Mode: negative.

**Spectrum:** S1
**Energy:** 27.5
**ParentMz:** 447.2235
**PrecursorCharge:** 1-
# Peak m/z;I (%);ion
59.0138;100.0;C2H3O2-
61.9883;11.7;
71.0138;13.0;C3H3O2-
73.0296;4.5;C3H5O2-
85.0296;5.0;C4H5O2-
89.0245;6.5;C3H5O3-
101.0244;9.0;C4H5O3-
113.0244;6.7;C5H5O3-
161.0455;10.4;C6H9O5-
387.2024;14.0;C19H31O8-
Result: Composition C21H35O10-; not identified further. Likely class: Prenol lipids.

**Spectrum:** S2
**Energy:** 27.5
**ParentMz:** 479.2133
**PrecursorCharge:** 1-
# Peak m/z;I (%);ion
59.0138;28.3;C2H3O2-
61.9882;14.5;
71.0138;30.4;C3H3O2-
101.0245;19.5;C4H5O3-
155.1077;16.8;C9H15O2-
171.1026;100.0;C9H15O3-
201.1132;43.8;C10H17O4-
207.1025;23.6;C12H15O3-
225.1131;76.1;C12H17O4-
253.0925;30.4;
Result: Composition C21H35O12-; not identified further.

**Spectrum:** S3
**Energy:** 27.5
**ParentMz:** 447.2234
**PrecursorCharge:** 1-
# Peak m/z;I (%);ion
59.0138;100.0;C2H3O2-
71.0138;12.6;C3H3O2-
101.0243;11.3;C4H5O3-
113.0244;6.5;C5H5O3-
161.0453;10.8;C6H9O5-
165.1284;9.7;C11H17O-
343.2112;13.5;
361.2228;43.8;
387.2016;15.0;
403.2333;38.4;
Result: Composition C21H35O10-; not identified further.

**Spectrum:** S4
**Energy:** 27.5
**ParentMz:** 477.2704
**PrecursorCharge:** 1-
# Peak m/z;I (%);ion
59.0138;100.0;C2H3O2-
61.9883;74.9;
71.0138;36.3;C3H3O2-
85.0295;13.8;C4H5O2-
101.0244;29.7;C4H5O3-
113.0245;15.3;C5H5O3-
161.0455;36.9;C6H9O5-
197.1182;11.1;C11H17O3-
255.1965;12.7;C15H27O3-
417.2492;54.7;
Result: Composition C23H41O10-; not identified further.

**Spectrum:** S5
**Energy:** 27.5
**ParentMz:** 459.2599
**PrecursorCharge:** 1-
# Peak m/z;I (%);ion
59.0138;100.0;C2H3O2-
71.0138;4.0;C3H3O2-
89.0245;6.4;C3H5O3-
101.0244;3.3;
119.0350;3.5;
Result: Ion C23H39O9-, likely [M-H]- of C23H40O9; structure open.

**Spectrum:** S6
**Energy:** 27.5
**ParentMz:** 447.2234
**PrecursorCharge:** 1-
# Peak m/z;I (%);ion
59.0138;100.0;C2H3O2-
71.0137;3.9;
207.1391;4.2;C13H19O2-
Result: Composition C21H35O10-; not identified further.

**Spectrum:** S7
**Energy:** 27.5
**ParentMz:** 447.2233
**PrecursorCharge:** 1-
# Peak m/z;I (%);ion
59.0138;28.0;C2H3O2-
71.0138;51.1;C3H3O2-
73.0294;18.8;C3H5O2-
85.0295;23.7;C4H5O2-
99.0088;15.5;C4H3O3-
101.0244;28.4;C4H5O3-
113.0245;19.3;C5H5O3-
161.0455;25.3;C6H9O5-
315.1810;17.2;
447.2231;100.0;C21H35O10- (precursor)
Result: Ion C21H35O10-, likely [M-H]- of C21H36O10; structure open. Likely class: Prenol lipids.

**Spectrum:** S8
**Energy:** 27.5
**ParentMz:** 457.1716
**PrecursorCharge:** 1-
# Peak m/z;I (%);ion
59.0138;46.6;C2H3O2-
71.0138;35.1;C3H3O2-
89.0245;25.7;C3H5O3-
101.0244;19.2;C4H5O3-
119.0352;11.4;C4H7O4-
133.0146;10.1;C4H5O5-
135.0453;57.0;C8H7O2-
179.0350;60.6;C9H7O4-
341.0876;36.6;
457.1724;100.0;C21H29O11- (precursor)
Result: Ion C21H29O11-, likely [M-H]- of C21H30O11; structure open.

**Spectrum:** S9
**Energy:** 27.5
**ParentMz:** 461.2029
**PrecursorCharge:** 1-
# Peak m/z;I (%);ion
59.0138;13.1;C2H3O2-
97.0294;5.3;C5H5O2-
109.0659;31.3;C7H9O-
163.1129;18.5;C11H15O-
181.1238;5.2;C11H17O2-
207.1025;100.0;C12H15O3-
225.1132;59.4;C12H17O4-
253.0928;18.2;C9H17O8-
293.2123;10.0;C18H29O3-
461.2020;59.3;C21H33O11- (precursor)
Result: Ion C21H33O11-, likely [M-H]- of C21H34O11; structure open.

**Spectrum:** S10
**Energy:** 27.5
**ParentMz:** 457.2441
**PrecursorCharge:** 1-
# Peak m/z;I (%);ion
59.0138;100.0;C2H3O2-
71.0138;16.3;C3H3O2-
73.0294;9.3;C3H5O2-
85.0294;4.6;C4H5O2-
89.0244;8.6;C3H5O3-
101.0244;11.1;C4H5O3-
113.0245;13.0;C5H5O3-
119.0350;3.2;
161.0456;4.4;C6H9O5-
397.2235;3.4;C21H33O7-
Result: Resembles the [M+HCOO]- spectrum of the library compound (CC1=CC2C(CC1OC1OC(CO)C(O)C(O)C1O)C(C)CC(=O)C2C(C)C, m/z 443.2287); the precursor differs by +CH2. So [M+HCOO]- of C22H36O7. Most simply one more CH2 (methylated form or homolog), position undetermined. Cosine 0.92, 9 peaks.

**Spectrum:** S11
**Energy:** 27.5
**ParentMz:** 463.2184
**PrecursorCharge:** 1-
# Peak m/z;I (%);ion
59.0138;4.9;C2H3O2-
71.0138;3.3;
101.0244;3.5;
165.1284;9.7;C11H17O-
183.1389;100.0;C11H19O2-
184.1422;4.1;
227.1287;9.4;C12H19O4-
253.0927;4.7;
463.2183;68.2;C21H35O11- (precursor)
Result: Ion C21H35O11-, likely [M-H]- of C21H36O11; structure open.

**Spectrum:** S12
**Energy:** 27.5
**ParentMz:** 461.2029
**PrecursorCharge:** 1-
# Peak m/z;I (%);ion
59.0138;18.9;C2H3O2-
109.0659;14.6;C7H9O-
181.1233;14.7;C11H17O2-
207.1025;69.5;C12H15O3-
225.1131;100.0;C12H17O4-
253.0928;13.4;C9H17O8-
255.0298;19.1;
284.0325;67.0;
299.0559;64.2;
461.2031;54.3;C21H33O11- (precursor)
Result: Ion C21H33O11-, likely [M-H]- of C21H34O11; structure open.

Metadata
Study organism: Boehmeria nivea
Mass spectrometer: Q Exactive
Title: Reference metabolome of Boehmeria nivea, several tissues, redundant spectra removed
